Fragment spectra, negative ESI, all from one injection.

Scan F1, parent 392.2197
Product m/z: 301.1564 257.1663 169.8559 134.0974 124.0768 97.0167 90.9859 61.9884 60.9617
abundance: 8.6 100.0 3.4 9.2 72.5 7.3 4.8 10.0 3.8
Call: C20H30N3O5- fits the precursor and fragments; [M-H]- of C20H31N3O5. Structure not assigned. Retention 7.5 min. Collision energy 30.
Annotated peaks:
- 301.1564: C17H21N2O3- loss of C3H9NO2
- 257.1663: C16H21N2O-
- 134.0974: C9H12N-
- 124.0768: C7H10NO-

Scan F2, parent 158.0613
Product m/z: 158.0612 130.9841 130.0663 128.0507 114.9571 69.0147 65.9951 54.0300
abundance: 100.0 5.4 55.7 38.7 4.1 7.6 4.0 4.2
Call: Ion C10H8NO-, likely [M-H]- of C10H9NO; structure open. Retention 7.5 min. Collision energy 30.
Annotated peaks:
- 158.0612: C10H8NO- precursor
- 130.0663: C9H8N- loss of CO
- 128.0507: C9H6N- loss of CH2O

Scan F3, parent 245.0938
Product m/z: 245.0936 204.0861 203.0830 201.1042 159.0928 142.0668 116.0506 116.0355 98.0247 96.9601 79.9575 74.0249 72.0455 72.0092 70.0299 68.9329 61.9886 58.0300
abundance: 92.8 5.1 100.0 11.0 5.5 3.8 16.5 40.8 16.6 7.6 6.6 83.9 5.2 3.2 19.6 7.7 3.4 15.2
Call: Level 2: N-Acetyltryptophan | C13H14N2O3 | [M-H]- | CC(=O)NC(Cc1c[nH]c2ccccc12)C(=O)O. Compound class: Organic acids and derivatives > Carboxylic acids and derivatives. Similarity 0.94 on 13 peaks. Retention 7.5 min. Collision energy 30.
Annotated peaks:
- 245.0936: C13H13N2O3- precursor
- 203.0830: C11H11N2O2- loss of C2H2O
- 201.1042: C12H13N2O- loss of CO2
- 159.0928: C10H11N2- loss of C3H2O3
- 142.0668: C10H8N-
- 116.0506: C8H6N-
- 116.0355: C4H6NO3-
- 98.0247: C4H4NO2-
- 74.0249: C2H4NO2- glycinate
- 72.0455: C3H6NO-
- 72.0092: C2H2NO2-
- 70.0299: C3H4NO-
- 58.0300: C2H4NO-

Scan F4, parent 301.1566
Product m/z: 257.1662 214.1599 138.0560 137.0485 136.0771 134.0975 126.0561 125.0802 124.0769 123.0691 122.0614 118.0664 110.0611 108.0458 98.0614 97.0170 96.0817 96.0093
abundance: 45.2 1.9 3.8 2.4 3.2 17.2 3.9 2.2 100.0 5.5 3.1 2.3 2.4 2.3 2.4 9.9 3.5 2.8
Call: Ion C17H21N2O3-, likely [M-H]- of C17H22N2O3; structure open. Retention 7.5 min. Collision energy 30.
Annotated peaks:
- 257.1662: C16H21N2O- loss of CO2
- 134.0975: C9H12N-
- 124.0769: C7H10NO-

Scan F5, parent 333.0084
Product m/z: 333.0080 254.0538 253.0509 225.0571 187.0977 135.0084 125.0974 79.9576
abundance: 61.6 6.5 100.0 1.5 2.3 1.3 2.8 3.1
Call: Ion C15H9O7S-, likely [M-H]- of C15H10O7S; structure open. Retention 7.5 min. Collision energy 30.
Structure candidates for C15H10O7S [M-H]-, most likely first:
- Daidzein 4'-sulfate, O=c1c(-c2ccc(OS(=O)(=O)O)cc2)coc2cc(O)ccc12 (0.10)
- [3-(4-hydroxyphenyl)-4-oxochromen-7-yl] hydrogen sulfate, O=c1c(-c2ccc(O)cc2)coc2cc(OS(=O)(=O)O)ccc12 (0.03)
- something else (0.87)
Annotated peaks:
- 333.0080: C15H9O7S- precursor
- 253.0509: C15H9O4- loss of SO3

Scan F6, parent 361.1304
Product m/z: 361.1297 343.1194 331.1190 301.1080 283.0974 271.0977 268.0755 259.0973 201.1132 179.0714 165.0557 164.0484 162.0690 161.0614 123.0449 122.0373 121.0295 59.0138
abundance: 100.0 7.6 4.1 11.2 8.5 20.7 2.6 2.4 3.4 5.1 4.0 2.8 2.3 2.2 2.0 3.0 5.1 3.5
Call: The ion is C19H21O7-. Retention 7.6 min. Collision energy 30.
Annotated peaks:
- 361.1297: C19H21O7- precursor
- 343.1194: C19H19O6- loss of H2O
- 331.1190: C18H19O6- loss of CH2O
- 301.1080: C17H17O5- loss of C2H4O2
- 283.0974: C17H15O4- loss of C2H6O3
- 271.0977: C16H15O4- loss of C3H6O3
- 259.0973: C15H15O4-
- 179.0714: C10H11O3-
- 165.0557: C9H9O3-
- 164.0484: C9H8O3-•
- 162.0690: C10H10O2-•
- 161.0614: C10H9O2-
- 123.0449: C7H7O2-
- 122.0373: C7H6O2-•
- 121.0295: C7H5O2-
- 59.0138: C2H3O2-

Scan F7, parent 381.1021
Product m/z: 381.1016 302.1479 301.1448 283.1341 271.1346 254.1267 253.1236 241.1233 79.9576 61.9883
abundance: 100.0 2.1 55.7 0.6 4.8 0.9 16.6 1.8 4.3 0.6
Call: Ion C18H21O7S-, likely [M-H]- of C18H22O7S; structure open. Retention 7.9 min. Collision energy 30.
Annotated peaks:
- 381.1016: C18H21O7S- precursor
- 301.1448: C18H21O4- loss of SO3
- 271.1346: C17H19O3-
- 253.1236: C17H17O2-

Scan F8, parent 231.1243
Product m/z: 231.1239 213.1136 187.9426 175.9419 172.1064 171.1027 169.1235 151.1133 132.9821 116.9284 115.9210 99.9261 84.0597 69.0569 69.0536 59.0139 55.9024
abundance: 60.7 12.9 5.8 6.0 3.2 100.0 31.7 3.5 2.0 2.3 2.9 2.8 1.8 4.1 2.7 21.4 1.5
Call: The ion is C11H19O5-. Class: Hydroxy acids and derivatives. Retention 7.9 min. Collision energy 30.
Annotated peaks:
- 231.1239: C11H19O5- precursor
- 213.1136: C11H17O4- loss of H2O
- 171.1027: C9H15O3- loss of C2H4O2
- 169.1235: C10H17O2- loss of CH2O3
- 59.0139: C2H3O2-

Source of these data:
Instrument: Thermo Scientific Q Exactive Plus
